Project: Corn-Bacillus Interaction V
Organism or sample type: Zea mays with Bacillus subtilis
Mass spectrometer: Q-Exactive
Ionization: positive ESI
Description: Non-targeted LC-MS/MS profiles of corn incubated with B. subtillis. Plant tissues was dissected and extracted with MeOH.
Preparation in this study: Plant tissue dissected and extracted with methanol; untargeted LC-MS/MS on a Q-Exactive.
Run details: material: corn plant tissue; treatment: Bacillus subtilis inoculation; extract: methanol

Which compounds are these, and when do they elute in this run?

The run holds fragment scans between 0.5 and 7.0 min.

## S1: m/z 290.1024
150.0551;15 [C8H8NO2+]
154.0499;13
164.0707;20 [C9H10NO2+]
244.0600;35 [C13H10NO4+ (loss of C2H6O)]
247.0838;114 [C13H13NO4+•]
248.0877;23
262.1072;383 [C14H16NO4+ (loss of CO)]
263.1105;67
275.0780;26
290.1019;1000 [precursor]
Interpretation: Likely formula C15H15NO5 ([M+H]+, ion C15H16NO5+). Eluted at 3.0 min.

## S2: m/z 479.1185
85.0285;87 [C4H5O2+]
135.1186;44
163.1117;110 [C11H15O+]
181.1250;34
227.1278;292
272.0919;37
283.1535;364
302.0416;54
317.0653;1000 [C16H13O7+]
318.0686;224
333.0536;40
Interpretation: The ion is C22H23O12+. Likely class: Flavonoids. Eluted at 2.8 min.

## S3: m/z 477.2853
81.0701;497 [C6H9+]
93.0700;167 [C7H9+]
95.0856;155 [C7H11+]
105.0699;163 [C8H9+]
107.0856;226 [C8H11+]
109.1012;275 [C8H13+]
133.1012;715 [C10H13+]
151.1118;608 [C10H15O+]
153.0547;1000 [C8H9O3+]
179.0704;268 [C10H11O3+]
183.1379;186 [C11H19O2+]
273.1847;157 [C18H25O2+]
413.2326;177 [C25H33O5+ (loss of C2H8O2)]
445.2585;169 [C26H37O6+ (loss of CH4O)]
Interpretation: The ion is C27H41O7+. Eluted at 5.2 min.

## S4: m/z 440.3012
81.0701;223 [C6H9+]
86.0602;292 [C4H8NO+]
93.0700;137 [C7H9+]
96.0808;149 [C6H10N+]
97.1013;250 [C7H13+]
98.0601;612 [C5H8NO+]
100.0758;171 [C5H10NO+]
107.0856;130 [C8H11+]
125.0962;294 [C8H13O+]
266.1749;507 [C15H24NO3+]
284.1853;1000 [C15H26NO4+]
285.1888;202
313.2732;563 [C19H37O3+]
440.3011;672 [precursor]
Interpretation: Best formula C24H41NO6 as [M+H]+; not identified further. Eluted at 5.4 min.

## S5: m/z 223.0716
119.0490;53 [C8H7O+]
130.0667;90
134.0599;51 [C8H8NO+ (loss of C2H3NO3)]
146.0236;59
154.0519;135
155.9747;68
164.0362;70
165.0547;53 [C9H9O3+ (loss of CH2N2O)]
176.0706;174
178.0498;570 [C9H8NO3+ (loss of CH3NO)]
179.0536;55
200.9722;51
206.0448;1000 [C10H8NO4+ (loss of NH3)]
207.0482;143
Interpretation: The ion is C10H11N2O4+. Eluted at 1.8 min.

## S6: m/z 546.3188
98.9853;169 [H4O4P+]
140.0701;273 [C7H10NO2+]
175.1505;164
179.1432;312 [C12H19O+]
331.2629;757 [C22H35O2+]
332.2727;237
405.3002;1000 [C25H41O4+]
406.3038;356
421.0539;172
485.2657;691 [C25H42O7P+ (loss of C2H7NO)]
486.2702;271
503.2771;813 [C25H44O8P+ (loss of C2H5N)]
504.2796;237
546.3218;238 [precursor]
Interpretation: Likely formula C27H48NO8P ([M+H]+, ion C27H49NO8P+). Likely class: Glycerophospholipids. Eluted at 4.7 min.

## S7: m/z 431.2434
81.0700;428 [C6H9+]
83.0493;419 [C5H7O+]
93.0699;281 [C7H9+]
95.0491;244 [C6H7O+]
95.0855;330 [C7H11+]
107.0491;312 [C7H7O+]
107.0855;277 [C8H11+]
119.0855;1000 [C9H11+]
135.0804;559 [C9H11O+]
153.0546;743 [C8H9O3+]
187.1118;242 [C13H15O+]
189.0910;310 [C12H13O2+]
207.1016;302 [C12H15O3+]
413.2321;446 [C25H33O5+ (loss of H2O)]
Interpretation: The ion is C25H35O6+. Eluted at 5.0 min.

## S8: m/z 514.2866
81.0337;257 [C5H5O+]
83.0856;173 [C6H11+]
95.0501;103 [C6H7O+]
111.0817;115
157.1031;84
175.1124;130 [C12H15O+]
184.0757;93 [C12H10NO+]
193.1223;1000 [C12H17O2+]
194.1286;144
211.1362;91
267.1591;616 [C15H23O4+]
268.1665;121 [C15H24O4+•]
285.1693;677
286.1717;148
Interpretation: Likely formula C22H40O12 ([M+NH4]+, ion C22H44NO12+). Eluted at 2.6 min.

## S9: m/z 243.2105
81.0701;136 [C6H9+]
95.0856;122 [C7H11+]
109.1015;108 [C8H13+]
121.1012;132 [C9H13+]
131.0856;118 [C10H11+]
133.1011;174 [C10H13+]
135.1185;121
145.1012;142 [C11H13+ (loss of C7H14)]
147.1167;167 [C11H15+ (loss of C7H12)]
159.1170;142 [C12H15+ (loss of C6H12)]
161.1324;209 [C12H17+ (loss of C6H10)]
173.1325;192 [C13H17+ (loss of C5H10)]
187.1485;114 [C14H19+ (loss of C4H8)]
243.2107;1000 [precursor]
Interpretation: The ion is C18H27+. Eluted at 5.1 min.

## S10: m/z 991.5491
176.9922;41 [C3H7NaO5P+]
195.0029;1000 [C3H9NaO6P+]
196.0061;35
313.2730;209 [C19H37O3+]
314.2765;48
507.2691;331
508.2725;84
Interpretation: The ion is C44H90NaO18P2+. Likely class: Glycerophospholipids. Eluted at 5.1 min.

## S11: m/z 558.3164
79.0547;51 [C6H7+]
86.0973;249 [C5H12N+]
95.0859;57 [C7H11+]
104.1071;1000 [C5H14NO+]
105.0708;73 [C8H9+]
105.1112;53
146.9836;216 [C4H4O4P+]
184.0760;250 [C12H10NO+]
209.1174;78 [C12H17O3+]
375.2563;182
498.2378;53
499.2422;720 [C23H41NaO8P+ (loss of C3H9N)]
500.2528;219
558.3240;188
Interpretation: Likely formula C26H50NO8P ([M+Na]+, ion C26H50NNaO8P+). Likely class: Glycerophospholipids. Eluted at 4.3 min.

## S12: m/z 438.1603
111.0440;94 [C6H7O2+]
139.0389;1000 [C7H7O3+]
140.0423;88
147.0440;281 [C9H7O2+]
153.0545;94 [C8H9O3+]
158.9967;34
221.0125;67 [C3H9O11+]
239.0225;292
257.0330;173
305.0318;46
323.0433;33
Interpretation: The ion is C17H28NO12+. Eluted at 1.9 min.

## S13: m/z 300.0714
89.0604;42 [C4H9O2+]
110.0613;114
111.0450;66 [C6H7O2+]
138.0549;992 [C7H8NO2+]
139.0407;128
139.0596;73
150.0560;69 [C8H8NO2+]
154.0886;99
166.0500;1000 [C8H8NO3+]
167.0546;63
194.0447;247 [C9H8NO4+]
208.0605;249 [C10H10NO4+ (loss of C2H4O4)]
226.0714;442 [C10H12NO5+ (loss of C2H2O3)]
256.0163;76
Interpretation: Likely formula C12H13NO8 ([M+H]+, ion C12H14NO8+). Eluted at 1.9 min.

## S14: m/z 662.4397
81.0701;274 [C6H9+]
83.0857;222 [C6H11+]
93.0699;151 [C7H9+]
95.0856;219 [C7H11+]
97.0649;76 [C6H9O+]
97.1013;89 [C7H13+]
107.0856;141 [C8H11+]
109.1012;130 [C8H13+]
121.1011;95 [C9H13+]
149.1325;262 [C11H17+]
167.1431;148 [C11H19O+]
241.1798;276 [C14H25O3+]
521.4203;1000 [C32H57O5+]
522.4238;406
Interpretation: The ion is C34H65NO9P+. Likely class: Glycerophospholipids. Eluted at 5.4 min.

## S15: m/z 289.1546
84.9598;26
90.9767;28
119.0606;12
145.0396;29 [C8H5N2O+]
161.0709;76 [C9H9N2O+]
174.0786;16
268.0124;11
271.1438;373 [C16H19N2O2+ (loss of H2O)]
272.1468;83
289.1542;1000 [precursor]
Interpretation: Likely formula C16H20N2O3 ([M+H]+, ion C16H21N2O3+). Eluted at 2.7 min.

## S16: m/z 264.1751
87.0449;93
91.0543;763 [C7H7+]
105.0700;638 [C8H9+]
117.0699;526 [C9H9+]
155.0876;193
166.0498;190
179.0875;89
191.0859;220 [C15H11+ (loss of C4H11N)]
192.0915;87
205.1019;131 [C16H13+ (loss of C3H9N)]
218.1093;134 [C17H14+•]
233.1327;1000 [C18H17+ (loss of CH5N)]
234.1359;211
264.1751;921 [precursor]
Interpretation: The ion is C19H22N+. Likely class: Dibenzocycloheptenes. Eluted at 3.7 min.

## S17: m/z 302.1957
81.0700;66 [C6H9+]
97.0651;67 [C6H9O+]
107.0492;204 [C7H7O+]
121.1013;133 [C9H13+]
135.1169;106 [C10H15+]
145.1013;174 [C11H13+]
163.1118;240 [C11H15O+]
165.1385;72
173.0961;241 [C12H13O+]
191.1069;159 [C12H15O2+]
200.1286;99 [C10H18NO3+]
252.1595;198 [C14H22NO3+ (loss of CH6O2)]
284.1852;1000 [C15H26NO4+ (loss of H2O)]
285.1884;212
Interpretation: Likely formula C15H27NO5 ([M+H]+, ion C15H28NO5+). Eluted at 3.2 min.

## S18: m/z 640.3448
79.0543;31
81.0701;128 [C6H9+]
83.0857;46 [C6H11+]
93.0701;41 [C7H9+]
95.0856;133 [C7H11+]
97.1022;40
109.1013;61 [C8H13+]
188.0945;34
220.0372;195 [C7H11NO5P+]
268.0577;62 [C8H15NO7P+]
286.0688;40
286.9896;156
337.2734;1000 [C21H37O3+]
338.2768;261
Interpretation: The ion is C29H55NO12P+. Likely class: Glycerophospholipids. Eluted at 4.9 min.

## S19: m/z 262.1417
90.9768;88
109.1020;23 [C8H13+]
111.0452;41
136.0750;27 [C8H10NO+]
153.1290;16
163.1117;69 [C11H15O+ (loss of C2H6NNaO2)]
175.0757;15 [C11H11O2+ (loss of C2H10NNaO)]
181.1222;72 [C11H17O2+ (loss of C2H4NNaO)]
191.1068;99 [C12H15O2+ (loss of CH6NNaO)]
209.1206;33
227.1278;149
228.1341;16
244.1349;27
262.1412;1000 [precursor]
Interpretation: The ion is C13H21NNaO3+. Another ion of the same compound would help confirm this. Eluted at 3.0 min.

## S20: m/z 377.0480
85.0285;89 [C4H5O2+]
97.0284;64 [C5H5O2+]
119.0491;93 [C8H7O+]
147.0440;918 [C9H7O2+]
148.0473;113
169.0260;500 [C9H6NaO2+]
170.0294;59
178.0498;304
179.0533;220
231.0111;1000 [C6H8NaO8+]
232.0146;89
294.0277;55
296.0598;73
377.0475;64 [precursor]
Interpretation: Likely formula C15H14O10 ([M+Na]+, ion C15H14NaO10+). Eluted at 1.9 min.
Possible structures for C15H14O10 [M+Na]+ (probability): O=C(O)CC(O)(C(=O)O)C(OC(=O)C=Cc1ccc(O)cc1)C(=O)O: 0.44 | something else: 0.56

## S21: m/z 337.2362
79.0544;122 [C6H7+]
81.0701;360 [C6H9+]
83.0857;149 [C6H11+]
93.0699;148 [C7H9+]
95.0856;305 [C7H11+]
97.1012;220 [C7H13+]
105.0699;153 [C8H9+]
107.0855;156 [C8H11+]
109.1012;137 [C8H13+]
125.0961;203 [C8H13O+]
137.0961;1000 [C9H13O+]
138.0995;104
305.2100;132 [C19H29O3+ (loss of CH4O)]
337.2407;214 [precursor]
Interpretation: The ion is C20H33O4+. Eluted at 5.0 min.

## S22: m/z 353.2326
81.0701;460 [C6H9+]
93.0700;337 [C7H9+]
97.1013;559 [C7H13+]
107.0856;475 [C8H11+]
125.0962;778 [C8H13O+]
135.0805;1000 [C9H11O+]
137.0962;320 [C9H13O+]
153.0910;297 [C9H13O2+]
163.0755;772 [C10H11O2+]
203.1278;306 [C10H19O4+]
289.1794;691 [C18H25O3+ (loss of C2H8O2)]
303.1949;342 [C19H27O3+ (loss of CH6O2)]
313.2133;278
321.2061;459 [C19H29O4+ (loss of CH4O)]
Interpretation: The ion is C20H33O5+. Eluted at 5.3 min.

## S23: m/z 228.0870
75.0443;133 [C3H7O2+]
84.9605;55
85.0292;52 [C4H5O2+]
86.0965;142
97.0292;34
116.0706;215 [C5H10NO2+]
126.0549;143 [C6H8NO2+]
154.0499;1000 [C7H8NO3+ (loss of C3H6O2)]
155.0549;100
163.9403;91
170.0811;66 [C8H12NO3+ (loss of C2H2O2)]
181.9531;44
200.9206;34
Interpretation: Likely formula C10H13NO5 ([M+H]+, ion C10H14NO5+). Eluted at 0.8 min.

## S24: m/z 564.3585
81.0343;38
87.0449;122 [C4H7O2+]
89.0597;1000 [C4H9O2+]
90.0637;51
130.0513;136
133.0859;737 [C6H13O3+]
134.0906;38
140.0694;45
145.0620;50
177.0329;690
177.1145;205 [C11H15NO+•]
288.0683;38
306.0762;211
532.2802;72
Interpretation: The ion is C24H54NO13+. Likely class: Organooxygen compounds. Eluted at 2.4 min.

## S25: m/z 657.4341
85.1013;97 [C6H13+]
89.0598;357
97.1013;59 [C7H13+]
117.0924;48
133.0860;213
177.1126;69
260.1722;53
333.2037;345 [C18H30NaO4+]
334.1695;57
334.2118;71
347.2198;297
348.2240;64
352.1812;44
657.4339;1000 [precursor]
Interpretation: Likely formula C37H62O8 ([M+Na]+, ion C37H62NaO8+). Eluted at 5.5 min.

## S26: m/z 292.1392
79.0548;73 [C6H7+]
81.0706;339 [C6H9+]
95.0863;269 [C7H11+]
99.0444;78 [C5H7O2+]
101.0604;75 [C5H9O2+]
109.1022;254 [C8H13+]
121.1021;92 [C9H13+]
127.0390;916 [C6H7O3+]
155.0338;1000 [C7H7O4+]
215.0552;488 [C9H11O6+ (loss of C3H11NO)]
228.9159;177
232.9317;279
250.9423;291
252.9774;86
Interpretation: Likely formula C12H18O7 ([M+NH4]+, ion C12H22NO7+). Eluted at 1.3 min.

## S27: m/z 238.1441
84.9607;54
109.0660;73
174.9922;42
178.1227;1000 [C11H16NO+ (loss of C2H4O2)]
179.1262;140
238.1438;813 [precursor]
Interpretation: The ion is C13H20NO3+. Eluted at 4.1 min.

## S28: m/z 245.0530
86.0965;288
117.0346;115
124.0869;207
143.0035;129
145.0303;360
161.0142;107
163.0390;1000 [C9H7O3+ (loss of CH3N2NaO)]
176.0317;458 [C7H7NNaO3+ (loss of C3H3NO)]
177.0546;530 [C10H9O3+ (loss of HN2NaO)]
185.0147;156
200.0349;129
228.0268;833 [C10H7NNaO4+ (loss of NH3)]
229.0335;108 [C10H8NNaO4+•]
245.0533;631 [precursor]
Interpretation: The ion is C10H10N2NaO4+. Another ion of the same compound would help confirm this. Eluted at 1.8 min.

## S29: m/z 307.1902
81.0701;1000 [C6H9+]
83.0493;545 [C5H7O+]
93.0700;414 [C7H9+]
95.0856;488 [C7H11+]
107.0855;569 [C8H11+]
111.0441;882 [C6H7O2+]
119.0857;444 [C9H11+]
125.0963;537 [C8H13O+]
145.1012;443 [C11H13+]
163.1119;419 [C11H15O+]
189.1146;406
289.1790;664 [C18H25O3+ (loss of H2O)]
291.1947;771
307.1933;477 [precursor]
Interpretation: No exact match. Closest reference: FA 18:3;O2 ([M+H-H2O]+ 293.2111), shifted by +13.9793 (+O -H2). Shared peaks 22, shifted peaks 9. That gives C18H27O4+. The formula is firmer than the structure. Eluted at 4.7 min.
